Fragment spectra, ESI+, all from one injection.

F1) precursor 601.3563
{100.0395 , 5.4 "C4H6NO2+" | 102.0915 , 2.9 "C5H12NO+" | 154.0866 , 7.9 "C8H12NO2+" | 165.1026 , 7.6 "C9H13N2O+" | 166.0866 , 11.6 "C9H12NO2+" | 168.1021 , 2.5 "C9H14NO2+" | 183.1133 , 12.5 "C9H15N2O2+" | 201.1237 , 100.0 | 202.1270 , 4.4 | 219.1342 , 3.2 "C9H19N2O4+" | 243.1342 , 3.9 | 283.1293 , 16.2 | 301.1399 , 7.3 | 383.2298 , 3.2 "C18H31N4O5+" | 401.2402 , 85.9 "C18H33N4O6+" | 401.2679 , 2.3 | 402.2439 , 11.9 | 601.3566 , 36.0 "precursor"}
Call: [M+H]+, C27H48N6O9, C1CCCN(O)C(=O)CCC(=O)NCCCCCN(O)C(=O)CCC(=O)NCCCCCN(O)C(=O)CCC(=O)NC1, deferrioxamine E [level 2] Isomers are not excluded. Compound class: Phenylpropanoids and polyketides / Macrolactams. Retention time: 3.1 min.

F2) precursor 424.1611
{103.0391 , 5.6 "C4H7O3+" | 120.0809 , 100.0 "C8H10N+" | 121.0843 , 4.9 | 139.0391 , 8.4 "C7H7O3+" | 166.0865 , 8.2 "C9H12NO2+" | 167.0341 , 4.7 "C8H7O4+" | 219.1608 , 4.0 | 222.1128 , 10.4 "C12H16NO3+" | 224.1649 , 5.8 "C13H22NO2+" | 240.1022 , 7.6 "C15H14NO2+" | 242.1177 , 17.1 "C15H16NO2+" | 247.1557 , 7.7 | 258.1125 , 3.4 | 268.0973 , 14.7 | 270.0977 , 7.5 "C12H16NO6+" | 270.1130 , 6.6 "C16H16NO3+" | 275.1505 , 4.3 | 286.1077 , 31.1 "C16H16NO4+" | 288.1083 , 6.7 "C12H18NO7+" | 304.1182 , 6.6 "C16H18NO5+" | 305.1497 , 3.5 | 314.1028 , 7.4 "C17H16NO5+" | 342.1344 , 4.2 "C19H20NO5+ loss of CH6O4" | 360.1445 , 6.5 "C19H22NO6+ loss of CH2O2 + H2O" | 362.1607 , 4.2 "C19H24NO6+ loss of CH2O3" | 388.1396 , 6.0 "C20H22NO7+ loss of 2 H2O" | 406.1502 , 28.2 "C20H24NO8+ loss of H2O" | 407.1537 , 5.2}
Call: C20H26NO9+; most likely C20H25NO9 as [M+H]+. No structure assigned. Likely class: Carboxylic acids and derivatives. Retention time: 3.1 min.

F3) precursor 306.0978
{103.0543 , 6.8 "C8H7+" | 113.0234 , 25.2 "C5H5O3+" | 119.0732 , 8.7 | 120.0809 , 62.1 "C8H10N+" | 131.0493 , 9.1 "C9H7O+" | 149.0599 , 3.1 | 151.0868 , 4.2 | 166.0865 , 38.3 "C9H12NO2+" | 168.0294 , 8.9 "C7H6NO4+" | 170.0967 , 19.3 "C12H12N+" | 174.0547 , 3.2 | 186.0916 , 8.2 "C12H12NO+" | 192.1022 , 3.7 | 196.0759 , 46.1 "C13H10NO+" | 198.0915 , 42.6 "C13H12NO+" | 214.0865 , 100.0 "C13H12NO2+ loss of C2H4O4" | 215.0901 , 8.1 | 216.1024 , 6.9 "C13H14NO2+ loss of C2H2O4" | 232.0972 , 24.4 "C13H14NO3+ loss of C2H2O3" | 233.1288 , 5.5 | 242.0815 , 45.8 "C14H12NO3+ loss of CH2O2 + H2O" | 243.0846 , 3.6 | 244.0643 , 4.9 | 260.0921 , 84.5 "C14H14NO4+ loss of CH2O2" | 261.0957 , 5.3 | 261.1353 , 3.9 | 290.0698 , 5.1 | 306.0975 , 6.5 "precursor"}
Call: C15H16NO6+; most likely C15H15NO6 as [M+H]+. No structure assigned. Likely class: Carboxylic acids and derivatives. Retention time: 3.4 min.

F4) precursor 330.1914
{107.0857 , 0.9 "C8H11+" | 123.0806 , 0.9 "C8H11O+" | 130.0654 , 1.2 "C9H8N+" | 131.1182 , 2.1 | 132.1021 , 1.4 "C6H14NO2+" | 135.1171 , 1.3 "C10H15+" | 144.0811 , 2.0 "C10H10N+" | 149.1329 , 1.0 "C11H17+" | 159.1170 , 1.1 "C12H15+" | 160.0756 , 0.8 | 172.0972 , 1.5 "C8H14NO3+" | 192.1022 , 1.2 | 204.1386 , 0.9 "C13H18NO+" | 228.1388 , 1.2 "C15H18NO+" | 238.1076 , 3.4 | 246.1493 , 2.4 "C15H20NO2+ loss of CH8O4" | 252.1598 , 0.9 "C14H22NO3+ loss of C2H6O3" | 261.1489 , 1.1 | 264.1600 , 3.4 "C15H22NO3+ loss of CH6O3" | 266.1025 , 0.9 | 276.1596 , 2.8 "C16H22NO3+ loss of 3 H2O" | 282.1704 , 8.4 "C15H24NO4+ loss of CH4O2" | 284.1133 , 1.2 | 294.1703 , 7.8 "C16H24NO4+ loss of 2 H2O" | 295.1739 , 0.8 | 312.1810 , 21.3 "C16H26NO5+ loss of H2O" | 313.1847 , 2.7 | 330.1916 , 100.0 "precursor"}
Call: C16H28NO6+; most likely C16H27NO6 as [M+H]+. No structure assigned. Retention time: 3.0 min.

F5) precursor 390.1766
{103.0392 , 22.4 "C4H7O3+" | 132.1022 , 9.3 "C6H14NO2+" | 139.0391 , 17.5 "C7H7O3+" | 140.0707 , 11.1 "C7H10NO2+" | 149.0237 , 8.3 "C8H5O3+" | 167.0341 , 18.3 "C8H7O4+" | 169.0862 , 10.4 "C9H13O3+" | 184.0607 , 26.5 "C8H10NO4+" | 185.0447 , 6.5 "C8H9O5+" | 188.1283 , 15.6 "C9H18NO3+" | 206.1177 , 8.3 "C12H16NO2+" | 208.1335 , 73.3 "C12H18NO2+" | 234.1126 , 14.3 | 236.1288 , 6.8 "C13H18NO3+" | 252.1235 , 96.7 "C13H18NO4+" | 253.1268 , 9.9 | 254.1393 , 18.0 "C13H20NO4+" | 259.0818 , 24.7 "C11H15O7+" | 270.1339 , 30.9 "C13H20NO5+" | 280.1181 , 10.2 "C14H18NO5+" | 298.1289 , 13.6 "C14H20NO6+ loss of C3H8O3" | 308.1495 , 7.7 "C16H22NO5+ loss of CH6O4" | 323.1971 , 6.5 | 326.1606 , 23.4 "C16H24NO6+ loss of CH2O2 + H2O" | 328.1761 , 30.8 "C16H26NO6+ loss of CH2O3" | 354.1558 , 12.7 "C17H24NO7+ loss of 2 H2O" | 372.1659 , 100.0 "C17H26NO8+ loss of H2O" | 373.1698 , 11.5}
Call: The ion is C17H28NO9+. Likely class: Carboxylic acids and derivatives. Retention time: 2.9 min.

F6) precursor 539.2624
{112.0869 , 4.2 "C5H10N3+" | 140.0820 , 4.2 "C6H10N3O+" | 141.1024 , 14.7 "C7H13N2O+" | 146.0966 , 2.4 | 166.0976 , 4.6 "C8H12N3O+" | 183.1244 , 21.2 "C8H15N4O+" | 215.1185 , 6.9 "C13H15N2O+" | 242.1289 , 4.2 "C14H16N3O+" | 243.1134 , 6.5 "C14H15N2O2+" | 243.1493 , 5.3 "C15H19N2O+" | 270.1244 , 5.7 "C15H16N3O2+" | 285.1714 , 9.2 "C16H21N4O+" | 302.1979 , 3.2 | 313.1673 , 6.6 | 322.2494 , 3.3 | 330.1927 , 5.5 | 331.1764 , 3.0 | 339.1703 , 10.0 "C20H23N2O3+" | 340.2600 , 3.6 | 346.1874 , 7.3 "C17H24N5O3+" | 348.2036 , 25.3 "C17H26N5O3+" | 349.2061 , 2.5 | 425.1903 , 2.6 | 436.2237 , 11.4 "C25H30N3O4+" | 478.2460 , 13.5 "C26H32N5O4+ loss of CH3NO2" | 495.2722 , 100.0 "C26H35N6O4+ loss of CO2" | 496.2755 , 18.0 | 539.2610 , 18.7 "precursor"}
Call: C27H35N6O6+; most likely C27H34N6O6 as [M+H]+. No structure assigned. Likely class: Carboxylic acids and derivatives. Retention time: 3.5 min.

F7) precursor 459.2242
{116.0707 , 3.4 | 118.0864 , 9.5 "C5H12NO2+" | 130.0654 , 5.0 "C9H8N+" | 156.0812 , 10.7 "C11H10N+" | 158.0967 , 100.0 "C11H12N+" | 159.0921 , 5.8 "C10H11N2+" | 159.0997 , 5.4 | 168.0809 , 4.9 "C12H10N+" | 170.0603 , 5.4 "C11H8NO+" | 184.0760 , 5.7 "C12H10NO+" | 185.1076 , 50.6 "C12H13N2+" | 196.0759 , 27.7 "C13H10NO+" | 200.0918 , 5.6 "C9H14NO4+" | 201.1234 , 3.4 | 213.0872 , 4.6 "C9H13N2O4+" | 213.1024 , 5.2 "C13H13N2O+" | 228.0868 , 3.8 | 229.1189 , 9.4 "C10H17N2O4+" | 239.1026 , 3.2 | 257.1137 , 20.2 "C11H17N2O5+" | 267.0978 , 4.9 "C12H15N2O5+" | 284.1250 , 4.9 "C12H18N3O5+" | 285.1087 , 23.1 "C12H17N2O6+" | 314.1506 , 10.3 "C17H20N3O3+" | 325.1185 , 5.9 "C18H17N2O4+" | 342.1456 , 16.2 "C18H20N3O4+" | 442.1969 , 5.3 "C23H28N3O6+ loss of NH3" | 459.2229 , 5.3 "precursor"}
Call: C23H31N4O6+; most likely C23H30N4O6 as [M+H]+. No structure assigned. Retention time: 3.3 min.

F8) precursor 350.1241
{120.0810 , 100.0 "C8H10N+" | 121.0843 , 5.3 | 128.1071 , 2.1 | 139.0392 , 9.2 "C7H7O3+" | 140.0708 , 2.3 | 157.0499 , 2.4 | 166.0866 , 27.9 "C9H12NO2+" | 167.0342 , 7.0 "C8H7O4+" | 185.0448 , 6.2 "C8H9O5+" | 203.0553 , 2.3 | 214.0713 , 2.6 | 240.1022 , 5.0 "C15H14NO2+" | 258.1129 , 4.9 "C15H16NO3+ loss of C2H4O4" | 268.0973 , 8.3 "C16H14NO3+ loss of CH6O4" | 286.1078 , 25.5 "C16H16NO4+ loss of CH2O2 + H2O" | 287.1113 , 3.0 | 304.1184 , 33.7 "C16H18NO5+ loss of CH2O2" | 305.1221 , 4.3 | 314.1027 , 3.9 | 332.1134 , 2.6}
Call: C17H20NO7+; most likely C17H19NO7 as [M+H]+. No structure assigned. Likely class: Carboxylic acids and derivatives. Retention time: 3.2 min.

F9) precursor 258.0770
{141.0700 , 2.0 | 166.0654 , 2.7 "C12H8N+ loss of C2H4O4" | 168.0809 , 2.2 "C12H10N+ loss of C2H2O4" | 185.0599 , 3.3 "C12H9O2+ loss of C2H3NO2" | 194.0603 , 2.9 "C13H8NO+ loss of CH2O2 + H2O" | 212.0709 , 34.4 "C13H10NO2+ loss of CH2O2" | 213.0742 , 2.4 | 230.0816 , 52.7 "C13H12NO3+ loss of CO" | 231.0851 , 4.0 | 258.0765 , 100.0 "precursor"}
Call: C14H12NO4+; most likely C14H11NO4 as [M+H]+. No structure assigned. Retention time: 3.2 min.

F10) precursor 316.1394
{111.0443 , 2.8 | 132.1021 , 70.6 "C6H14NO2+" | 133.1055 , 3.2 | 138.0552 , 3.1 | 139.0392 , 27.8 "C7H7O3+" | 140.0708 , 3.8 | 156.0658 , 3.2 | 166.0502 , 3.2 | 167.0342 , 18.8 "C8H7O4+" | 182.1178 , 2.3 | 184.0607 , 35.5 "C8H10NO4+" | 185.0448 , 9.7 "C8H9O5+" | 202.0713 , 9.0 "C8H12NO5+" | 203.0553 , 2.3 | 206.1177 , 4.4 "C12H16NO2+" | 224.1289 , 2.3 | 234.1130 , 10.2 "C13H16NO3+ loss of CH6O4" | 252.1235 , 100.0 "C13H18NO4+ loss of CH2O2 + H2O" | 253.1269 , 10.0 | 253.1547 , 2.6 | 270.1341 , 53.5 "C13H20NO5+ loss of CH2O2" | 271.1375 , 4.2 | 280.1184 , 6.7 "C14H18NO5+ loss of 2 H2O" | 298.1290 , 17.4 "C14H20NO6+ loss of H2O" | 316.1401 , 4.5 "precursor"}
Call: C14H22NO7+; most likely C14H21NO7 as [M+H]+. No structure assigned. Likely class: Carboxylic acids and derivatives. Retention time: 3.0 min.

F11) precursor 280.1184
{103.0543 , 2.6 | 115.0391 , 13.0 "C5H7O3+" | 120.0809 , 87.8 "C8H10N+" | 121.0842 , 3.4 | 131.0493 , 5.4 "C9H7O+" | 144.0657 , 2.8 | 149.0599 , 3.5 | 166.0865 , 43.8 "C9H12NO2+" | 167.0898 , 2.1 | 216.1023 , 100.0 "C13H14NO2+ loss of CH2O2 + H2O" | 217.1057 , 6.9 | 234.1129 , 4.5 "C13H16NO3+ loss of CH2O2" | 244.0972 , 14.7 "C14H14NO3+ loss of 2 H2O" | 262.1078 , 17.5 "C14H16NO4+ loss of H2O"}
Call: C14H18NO5+; most likely C14H17NO5 as [M+H]+. No structure assigned. Likely class: Carboxylic acids and derivatives. Retention time: 3.0 min.
Ranked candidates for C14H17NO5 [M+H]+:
5-[[(1S)-1-carboxy-2-phenylethyl]amino]-5-oxopentanoic acid, O=C(O)CCCC(=O)NC(Cc1ccccc1)C(=O)O, p=0.14
CC(CC(=O)NC(Cc1ccccc1)C(=O)O)C(=O)O (in silico), p=0.04
CC(CC(=O)O)C(=O)NC(Cc1ccccc1)C(=O)O (in silico), p=0.04
none of these, p=0.78

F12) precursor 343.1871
{115.0391 , 4.5 "C5H7O3+" | 138.0915 , 4.0 "C8H12NO+" | 158.0967 , 5.8 "C11H12N+" | 166.0866 , 3.5 | 168.1022 , 2.1 | 183.1494 , 2.1 | 184.0971 , 72.1 "C9H14NO3+" | 185.1005 , 4.7 | 212.0920 , 100.0 "C10H14NO4+" | 213.0955 , 6.6 | 229.1551 , 8.0 "C11H21N2O3+" | 297.1812 , 2.2 | 325.1762 , 60.6 "C16H25N2O5+ loss of H2O" | 326.1597 , 2.1 | 326.1795 , 7.8}
Call: C16H27N2O6+; most likely C16H26N2O6 as [M+H]+. No structure assigned. Retention time: 3.2 min.
Ranked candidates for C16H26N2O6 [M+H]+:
CCC(C)C(NC(=O)C1CCCN1C(=O)CCCC(=O)O)C(=O)O (in silico), p=0.07
CC(C)CC(NC(=O)C1CCCN1C(=O)CCCC(=O)O)C(=O)O (in silico), p=0.05
none of these, p=0.88

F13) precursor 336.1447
{101.0599 , 2.7 | 103.0391 , 19.3 "C4H7O3+" | 103.0544 , 4.9 "C8H7+" | 115.0391 , 6.1 "C5H7O3+" | 115.0756 , 4.3 "C6H11O2+" | 120.0810 , 100.0 "C8H10N+" | 121.0843 , 4.7 | 123.0806 , 5.6 "C8H11O+" | 131.0493 , 4.0 | 148.0758 , 2.2 | 166.0866 , 6.4 "C9H12NO2+" | 181.0973 , 4.9 | 189.0760 , 5.8 "C8H13O5+" | 205.0864 , 3.6 | 216.1023 , 77.3 "C13H14NO2+" | 217.1058 , 7.9 | 222.1129 , 14.6 "C12H16NO3+" | 234.1131 , 4.6 "C13H16NO3+" | 244.0972 , 25.6 "C14H14NO3+ loss of C3H8O3" | 245.1011 , 2.1 | 253.0088 , 2.0 | 254.0126 , 2.1 | 262.1079 , 4.1 "C14H16NO4+ loss of C3H6O2" | 263.1394 , 6.8 | 318.1342 , 5.6 "C17H20NO5+ loss of H2O" | 336.1447 , 55.9 "precursor"}
Call: The ion is C17H22NO6+. Retention time: 3.1 min.

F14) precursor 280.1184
{103.0544 , 2.9 | 115.0392 , 13.6 "C5H7O3+" | 120.0810 , 100.0 "C8H10N+" | 121.0843 , 5.6 | 131.0493 , 5.1 "C9H7O+" | 149.0600 , 3.5 | 166.0866 , 43.4 "C9H12NO2+" | 167.0899 , 2.7 | 216.1023 , 99.5 "C13H14NO2+ loss of CH2O2 + H2O" | 217.1057 , 7.9 | 234.1129 , 4.8 "C13H16NO3+ loss of CH2O2" | 244.0972 , 15.1 "C14H14NO3+ loss of 2 H2O" | 262.1078 , 18.0 "C14H16NO4+ loss of H2O"}
Call: The ion is C14H18NO5+. Likely class: Carboxylic acids and derivatives. Retention time: 3.4 min.

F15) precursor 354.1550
{103.0391 , 10.7 "C4H7O3+" | 103.0543 , 2.4 | 115.0391 , 6.3 "C5H7O3+" | 120.0809 , 100.0 "C8H10N+" | 121.0843 , 4.4 | 166.0865 , 3.2 | 167.1546 , 2.7 | 189.0760 , 9.3 "C8H13O5+" | 195.1494 , 2.4 | 200.0919 , 4.6 "C9H14NO4+" | 205.0863 , 2.1 | 216.1023 , 36.9 "C13H14NO2+" | 217.1059 , 2.6 | 218.1027 , 5.1 "C9H16NO5+" | 222.1129 , 11.9 "C12H16NO3+" | 223.1445 , 2.4 | 234.1129 , 12.8 "C13H16NO3+" | 244.0972 , 11.5 "C14H14NO3+" | 262.1079 , 2.8 | 318.1342 , 5.2 "C17H20NO5+ loss of 2 H2O" | 336.1447 , 53.0 "C17H22NO6+ loss of H2O" | 337.1481 , 6.7}
Call: C17H24NO7+; most likely C17H23NO7 as [M+H]+. No structure assigned. Likely class: Carboxylic acids and derivatives. Retention time: 2.9 min.

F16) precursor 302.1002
{132.1020 , 1.3 | 137.0212 , 1.9 | 142.0630 , 6.5 "C8H9NNa+" | 155.0317 , 23.4 "C5H8NaO4+" | 188.0684 , 57.1 "C9H11NNaO2+" | 189.0717 , 3.1 | 256.0644 , 5.2 | 259.0718 , 1.4 | 262.1417 , 48.5 | 280.1394 , 1.2 | 284.0905 , 1.2 | 302.1003 , 100.0 "precursor"}
Call: C14H17NNaO5+; most likely C14H17NO5 as [M+Na]+. No structure assigned. Likely class: Carboxylic acids and derivatives. Retention time: 3.3 min.
Ranked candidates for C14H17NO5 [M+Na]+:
5-[[(1S)-1-carboxy-2-phenylethyl]amino]-5-oxopentanoic acid, O=C(O)CCCC(=O)NC(Cc1ccccc1)C(=O)O, p=0.17
none of these, p=0.83

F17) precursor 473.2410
{141.1025 , 10.9 "C7H13N2O+" | 148.0606 , 20.4 "C5H10NO4+" | 156.0812 , 9.3 "C11H10N+" | 158.0967 , 100.0 "C11H12N+" | 159.1000 , 6.5 | 168.0811 , 6.1 "C12H10N+" | 185.1076 , 64.4 "C12H13N2+" | 186.1110 , 4.6 | 196.0759 , 30.8 "C13H10NO+" | 201.1236 , 5.6 | 212.0920 , 12.6 "C10H14NO4+" | 213.1032 , 10.9 "C13H13N2O+" | 243.1344 , 7.1 "C11H19N2O4+" | 253.1188 , 15.4 "C12H17N2O4+" | 261.1451 , 13.9 "C11H21N2O5+" | 271.1292 , 19.2 "C12H19N2O5+" | 281.1139 , 5.9 "C13H17N2O5+" | 281.1651 , 7.8 "C18H21N2O+" | 298.1918 , 70.0 "C18H24N3O+" | 299.1243 , 16.5 "C13H19N2O6+" | 299.1953 , 9.0 | 309.1596 , 7.4 "C19H21N2O2+" | 326.1870 , 20.4 "C19H24N3O2+" | 360.1082 , 5.3 | 423.3083 , 17.7 | 438.1767 , 8.5 | 441.3190 , 13.4 | 473.2414 , 5.9 "precursor"}
Call: C24H33N4O6+; most likely C24H32N4O6 as [M+H]+. No structure assigned. Retention time: 3.0 min.

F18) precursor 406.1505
{103.0389 , 6.8 "C4H7O3+" | 120.0810 , 100.0 "C8H10N+" | 128.1071 , 25.7 "C7H14NO+" | 139.0391 , 9.6 "C7H7O3+" | 148.0605 , 7.1 "C5H10NO4+" | 166.0864 , 9.3 "C9H12NO2+" | 169.0864 , 25.0 "C9H13O3+" | 201.1237 , 12.3 | 210.1128 , 14.6 "C11H16NO3+" | 222.1132 , 12.7 "C12H16NO3+" | 240.1021 , 18.8 "C15H14NO2+" | 242.1181 , 39.8 "C15H16NO2+" | 245.1864 , 16.6 | 268.0970 , 26.8 "C16H14NO3+" | 270.0977 , 9.1 "C12H16NO6+" | 270.1125 , 12.3 "C16H16NO3+" | 286.1081 , 26.7 "C16H16NO4+" | 287.1972 , 25.0 | 314.1025 , 10.1 "C17H16NO5+ loss of C3H8O3" | 314.1393 , 7.8 "C18H20NO4+ loss of C2H4O4" | 323.1970 , 89.7 | 342.1344 , 9.9 "C19H20NO5+ loss of CH2O2 + H2O" | 353.2088 , 12.1 | 360.1435 , 11.8 "C19H22NO6+ loss of CH2O2" | 371.2188 , 24.7 | 388.1386 , 8.4 "C20H22NO7+ loss of H2O" | 389.2291 , 9.2 | 406.1501 , 20.6 "precursor"}
Call: The ion is C20H24NO8+. Likely class: Carboxylic acids and derivatives. Retention time: 3.1 min.

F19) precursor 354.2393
{120.0809 , 15.9 "C8H10N+" | 167.1545 , 100.0 "C10H19N2+" | 168.1578 , 5.9 | 189.0759 , 2.1 | 195.1494 , 64.5 "C11H19N2O+" | 196.1528 , 4.7 | 201.1235 , 11.1 | 210.0763 , 4.1 "C10H12NO4+" | 216.1023 , 9.1 | 223.1444 , 82.8 "C12H19N2O2+" | 224.1480 , 6.4 | 234.1129 , 2.0 | 241.1550 , 2.3 | 244.0971 , 3.5 | 257.1862 , 37.5 "C13H25N2O3+ loss of C5H7NO" | 258.1898 , 3.4 | 336.1446 , 7.1 | 354.2392 , 28.3 "precursor"}
Call: C18H32N3O4+; most likely C18H31N3O4 as [M+H]+. No structure assigned. Likely class: Carboxylic acids and derivatives. Retention time: 3.0 min.

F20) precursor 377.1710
{115.0392 , 5.9 "C5H7O3+" | 120.0810 , 49.9 "C8H10N+" | 121.0843 , 8.8 | 130.0653 , 7.8 "C9H8N+" | 138.0916 , 9.0 "C8H12NO+" | 141.1024 , 4.1 "C7H13N2O+" | 166.0866 , 30.3 "C9H12NO2+" | 167.0900 , 4.8 | 169.0974 , 6.4 "C8H13N2O2+" | 183.1131 , 2.4 | 184.0971 , 91.6 "C9H14NO3+" | 185.1007 , 6.3 | 194.0816 , 2.5 | 211.1080 , 35.4 "C10H15N2O3+" | 212.0920 , 100.0 "C10H14NO4+" | 213.0956 , 7.9 | 224.1645 , 7.2 "C13H22NO2+" | 229.1547 , 5.4 "C11H21N2O3+" | 245.1501 , 2.6 | 251.1394 , 3.3 | 262.1418 , 4.1 | 263.1397 , 5.7 "C14H19N2O3+" | 295.1292 , 3.6 | 313.1616 , 5.4 | 331.1720 , 7.9 | 359.1607 , 74.6 "C19H23N2O5+ loss of H2O" | 360.1645 , 10.2 | 377.1710 , 2.5 "precursor"}
Call: C19H25N2O6+; most likely C19H24N2O6 as [M+H]+. No structure assigned. Likely class: Carboxylic acids and derivatives. Retention time: 3.6 min.
Ranked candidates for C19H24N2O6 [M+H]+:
O=C(O)CCCC(=O)N1CCCC1C(=O)NC(Cc1ccccc1)C(=O)O (in silico), p=0.16
none of these, p=0.84

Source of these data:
Source: Streptomyces sp. BK340
Acquired on: Q Exactive
Sample metadata: extract: methanol-water (1:1); method: C18 reverse phase, positive mode, Q Exactive; medium: R2A; strain: Streptomyces sp. BK340; material: culture supernatant
Dataset: Populus trees 153 microbial isolates
Keywords: Populus tree, Plant-microbiome
